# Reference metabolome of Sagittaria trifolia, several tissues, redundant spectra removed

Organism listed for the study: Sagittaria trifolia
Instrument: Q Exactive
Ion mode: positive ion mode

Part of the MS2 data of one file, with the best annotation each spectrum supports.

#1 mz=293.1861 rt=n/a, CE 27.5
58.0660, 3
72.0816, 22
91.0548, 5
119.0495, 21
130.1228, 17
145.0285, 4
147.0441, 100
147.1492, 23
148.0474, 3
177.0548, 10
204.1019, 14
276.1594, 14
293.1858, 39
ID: Likely formula C16H24N2O3 ([M+H]+, ion C16H25N2O3+).
Fragment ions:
- 72.0816 C4H10N+
- 91.0548 C7H7+
- 119.0495 C8H7O+
- 130.1228 C7H16NO+
- 145.0285 C9H5O2+
- 147.0441 C9H7O2+
- 147.1492 C7H19N2O+
- 177.0548 C10H9O3+
- 204.1019 C12H14NO2+
- 276.1594 C16H22NO3+
- 293.1858 precursor
Possible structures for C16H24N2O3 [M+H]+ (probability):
- O=C(C=Cc1ccc(O)cc1)NCCCCNCCCO (in silico) (0.07)
- NCCCCN(CCCO)C(=O)C=Cc1ccc(O)cc1 (in silico) (0.03)
- NCCCCNCCCOC(=O)C=Cc1ccc(O)cc1 (in silico) (0.03)
- not listed (0.87)

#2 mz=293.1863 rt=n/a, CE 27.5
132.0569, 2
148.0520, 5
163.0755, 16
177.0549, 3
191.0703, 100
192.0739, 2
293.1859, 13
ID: Likely formula C16H24N2O3 ([M+H]+, ion C16H25N2O3+). Likely class: Cinnamic acids and derivatives.
Fragment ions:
- 163.0755 C10H11O2+
- 191.0703 C11H11O3+
- 293.1859 precursor
Possible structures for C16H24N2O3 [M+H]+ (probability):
- N-(5-aminopentyl)-3-(3,4-dimethoxyphenyl)prop-2-enamide, COc1ccc(C=CC(=O)NCCCCCN)cc1OC (in silico) (0.24)
- not listed (0.76)

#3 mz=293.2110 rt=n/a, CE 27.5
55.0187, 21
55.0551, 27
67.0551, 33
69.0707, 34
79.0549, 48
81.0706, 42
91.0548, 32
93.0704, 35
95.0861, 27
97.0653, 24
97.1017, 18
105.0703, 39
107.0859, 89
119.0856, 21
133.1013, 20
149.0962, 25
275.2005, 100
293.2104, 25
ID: The ion is C18H29O3+. Likely class: Fatty Acyls.
Fragment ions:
- 55.0187 C3H3O+
- 55.0551 C4H7+
- 67.0551 C5H7+
- 69.0707 C5H9+
- 79.0549 C6H7+
- 81.0706 C6H9+
- 91.0548 C7H7+
- 93.0704 C7H9+
- 95.0861 C7H11+
- 97.0653 C6H9O+
- 97.1017 C7H13+
- 105.0703 C8H9+
- 107.0859 C8H11+
- 119.0856 C9H11+
- 133.1013 C10H13+
- 149.0962 C10H13O+
- 275.2005 C18H27O2+
- 293.2104 precursor

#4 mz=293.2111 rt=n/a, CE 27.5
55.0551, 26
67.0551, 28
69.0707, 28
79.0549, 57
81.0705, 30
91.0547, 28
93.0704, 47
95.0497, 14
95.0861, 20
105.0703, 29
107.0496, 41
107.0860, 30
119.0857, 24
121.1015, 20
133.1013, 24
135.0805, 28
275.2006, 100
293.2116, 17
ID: Likely formula C18H28O3 ([M+H]+, ion C18H29O3+).
Fragment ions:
- 55.0551 C4H7+
- 67.0551 C5H7+
- 69.0707 C5H9+
- 79.0549 C6H7+
- 81.0705 C6H9+
- 91.0547 C7H7+
- 93.0704 C7H9+
- 95.0497 C6H7O+
- 95.0861 C7H11+
- 105.0703 C8H9+
- 107.0496 C7H7O+
- 107.0860 C8H11+
- 119.0857 C9H11+
- 121.1015 C9H13+
- 133.1013 C10H13+
- 135.0805 C9H11O+
- 275.2006 C18H27O2+
- 293.2116 precursor

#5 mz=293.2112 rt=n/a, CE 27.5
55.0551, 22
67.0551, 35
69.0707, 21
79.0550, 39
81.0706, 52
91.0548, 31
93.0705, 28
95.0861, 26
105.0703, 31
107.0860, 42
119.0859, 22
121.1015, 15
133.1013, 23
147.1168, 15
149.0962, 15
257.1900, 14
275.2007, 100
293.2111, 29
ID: The ion is C18H29O3+. Likely class: Fatty Acyls.
Fragment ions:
- 55.0551 C4H7+
- 67.0551 C5H7+
- 69.0707 C5H9+
- 79.0550 C6H7+
- 81.0706 C6H9+
- 91.0548 C7H7+
- 93.0705 C7H9+
- 95.0861 C7H11+
- 105.0703 C8H9+
- 107.0860 C8H11+
- 119.0859 C9H11+
- 121.1015 C9H13+
- 133.1013 C10H13+
- 147.1168 C11H15+
- 149.0962 C10H13O+
- 257.1900 C18H25O+
- 275.2007 C18H27O2+
- 293.2111 precursor

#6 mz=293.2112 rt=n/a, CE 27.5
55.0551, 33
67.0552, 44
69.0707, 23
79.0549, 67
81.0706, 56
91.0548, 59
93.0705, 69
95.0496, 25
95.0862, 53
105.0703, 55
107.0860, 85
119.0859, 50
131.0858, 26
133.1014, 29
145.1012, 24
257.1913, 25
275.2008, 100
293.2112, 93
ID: The ion is C18H29O3+. Likely class: Fatty Acyls.
Fragment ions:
- 55.0551 C4H7+
- 67.0552 C5H7+
- 69.0707 C5H9+
- 79.0549 C6H7+
- 81.0706 C6H9+
- 91.0548 C7H7+
- 93.0705 C7H9+
- 95.0496 C6H7O+
- 95.0862 C7H11+
- 105.0703 C8H9+
- 107.0860 C8H11+
- 119.0859 C9H11+
- 131.0858 C10H11+
- 133.1014 C10H13+
- 145.1012 C11H13+
- 257.1913 C18H25O+
- 275.2008 C18H27O2+
- 293.2112 precursor

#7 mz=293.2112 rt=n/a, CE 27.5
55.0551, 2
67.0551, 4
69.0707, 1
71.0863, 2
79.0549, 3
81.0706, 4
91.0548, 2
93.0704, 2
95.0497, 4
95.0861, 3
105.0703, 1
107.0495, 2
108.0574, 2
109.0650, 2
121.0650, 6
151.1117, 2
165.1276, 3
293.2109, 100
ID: The ion is C18H29O3+. Likely class: Fatty Acyls.
Fragment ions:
- 55.0551 C4H7+
- 67.0551 C5H7+
- 69.0707 C5H9+
- 71.0863 C5H11+
- 79.0549 C6H7+
- 81.0706 C6H9+
- 91.0548 C7H7+
- 93.0704 C7H9+
- 95.0497 C6H7O+
- 95.0861 C7H11+
- 105.0703 C8H9+
- 107.0495 C7H7O+
- 108.0574 C7H8O+•
- 109.0650 C7H9O+
- 121.0650 C8H9O+
- 151.1117 C10H15O+
- 165.1276 C11H17O+
- 293.2109 precursor

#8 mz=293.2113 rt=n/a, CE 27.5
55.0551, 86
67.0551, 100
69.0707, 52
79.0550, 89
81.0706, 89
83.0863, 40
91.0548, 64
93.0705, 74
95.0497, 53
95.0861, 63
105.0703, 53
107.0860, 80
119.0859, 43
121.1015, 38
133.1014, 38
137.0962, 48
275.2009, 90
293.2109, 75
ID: The ion is C18H29O3+. Likely class: Fatty Acyls.
Fragment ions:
- 55.0551 C4H7+
- 67.0551 C5H7+
- 69.0707 C5H9+
- 79.0550 C6H7+
- 81.0706 C6H9+
- 83.0863 C6H11+
- 91.0548 C7H7+
- 93.0705 C7H9+
- 95.0497 C6H7O+
- 95.0861 C7H11+
- 105.0703 C8H9+
- 107.0860 C8H11+
- 119.0859 C9H11+
- 121.1015 C9H13+
- 133.1014 C10H13+
- 137.0962 C9H13O+
- 275.2009 C18H27O2+
- 293.2109 precursor
